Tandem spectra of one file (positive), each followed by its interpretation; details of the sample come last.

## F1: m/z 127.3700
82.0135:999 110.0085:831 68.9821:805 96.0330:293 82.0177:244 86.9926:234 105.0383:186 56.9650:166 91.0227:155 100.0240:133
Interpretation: Unassigned. Retention 0.9 min.

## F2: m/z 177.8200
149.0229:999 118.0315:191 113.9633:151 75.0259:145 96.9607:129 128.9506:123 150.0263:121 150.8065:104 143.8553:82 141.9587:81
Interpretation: Not annotated. Retention 1.6 min.

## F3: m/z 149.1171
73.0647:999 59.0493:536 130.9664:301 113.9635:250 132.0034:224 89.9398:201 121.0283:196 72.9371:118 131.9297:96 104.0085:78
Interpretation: C7H17O3+; most likely C7H16O3 as [M+H]+. No structure assigned. Confidence 0.98. Retention 0.5 min.
Peak assignments: 59.0493: C3H7O+ | 73.0647: C4H9O+

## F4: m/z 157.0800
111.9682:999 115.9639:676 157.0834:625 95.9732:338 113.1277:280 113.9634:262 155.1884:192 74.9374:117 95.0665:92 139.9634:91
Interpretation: Not annotated. Retention 0.8 min.

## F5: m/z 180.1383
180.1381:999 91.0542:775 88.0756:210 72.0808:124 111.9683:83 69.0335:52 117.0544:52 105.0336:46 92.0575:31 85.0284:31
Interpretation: Composition C11H18NO+; not identified further. Class: Benzene and substituted derivatives. Confidence 1.00. Retention 1.5 min.
Peak assignments: 69.0335: C4H5O+ | 72.0808: C4H10N+ | 88.0756: C4H10NO+ | 91.0542: C7H7+ | 180.1381: C11H18NO+ precursor
Structure candidates for C11H18NO [M]+, most likely first: benzyl-(2-hydroxyethyl)-dimethylazanium, C[N+](C)(CCO)Cc1ccccc1: 18% | none of these: 82%

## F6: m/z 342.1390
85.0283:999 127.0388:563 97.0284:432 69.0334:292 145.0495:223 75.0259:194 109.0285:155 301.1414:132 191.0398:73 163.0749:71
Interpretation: C12H24NO10+; most likely C12H20O10 as [M+NH4]+. No structure assigned. Confidence 0.92. Retention 1.4 min.
Peak assignments: 69.0334: C4H5O+ | 85.0283: C4H5O2+ | 97.0284: C5H5O2+ | 109.0285: C6H5O2+ | 127.0388: C6H7O3+ | 145.0495: C6H9O4+ | 163.0749: C10H11O2+
Structure candidates for C12H20O10 [M+NH4]+, most likely first: bis-fructose 2',1:2,1'-dianhydride, OCC1OC2(COC3(CO2)OC(CO)C(O)C3O)C(O)C1O: 11% | OCC1OC(O)C(O)C(O)C1OC1OC2COC(C2O)C1O: 10% | OCC1OC2OCC3(OCC(O)C(O)C3O)OC2C(O)C1O: 10% | OCC1OC2OC3C(OC(CO)C(O)C3O)OC2C(O)C1O: 10% | OCC1OC2OCC3(OC(CO)C(O)C3O)OC2C(O)C1O: 9% | none of these: 50%

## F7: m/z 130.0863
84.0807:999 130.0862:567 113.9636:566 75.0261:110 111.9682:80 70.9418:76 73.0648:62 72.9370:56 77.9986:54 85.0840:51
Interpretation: C6H12NO2+; most likely C6H11NO2 as [M+H]+. No structure assigned. Confidence 0.96. Retention 0.7 min.
Peak assignments: 73.0648: C4H9O+ | 84.0807: C5H10N+ | 130.0862: C6H12NO2+ precursor
Structure candidates for C6H11NO2 [M+H]+, most likely first: Pipecolic acid, O=C(O)C1CCCCN1: 11% | cycloleucine, NC1(C(=O)O)CCCC1: 4% | none of these: 85%

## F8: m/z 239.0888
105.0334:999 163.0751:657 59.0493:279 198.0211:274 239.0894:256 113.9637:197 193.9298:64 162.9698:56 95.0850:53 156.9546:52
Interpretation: Composition C10H16NaO5+; not identified further. Another ion of the same compound would help confirm this. Confidence 0.97. Retention 0.4 min.
Peak assignments: 59.0493: C3H7O+ | 95.0850: C7H11+ | 105.0334: C7H5O+ | 163.0751: C10H11O2+ | 239.0894: C10H16NaO5+ precursor

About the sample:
Organisms in the study include: Bacteria, Fungi
Instrument: Q Exactive Plus
Study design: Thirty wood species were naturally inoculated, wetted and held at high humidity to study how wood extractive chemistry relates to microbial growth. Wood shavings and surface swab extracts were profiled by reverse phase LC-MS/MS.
Run details: method: reverse phase LC-MS/MS, Q Exactive Plus; extract: 50% methanol soak; material: wood shavings extract
Data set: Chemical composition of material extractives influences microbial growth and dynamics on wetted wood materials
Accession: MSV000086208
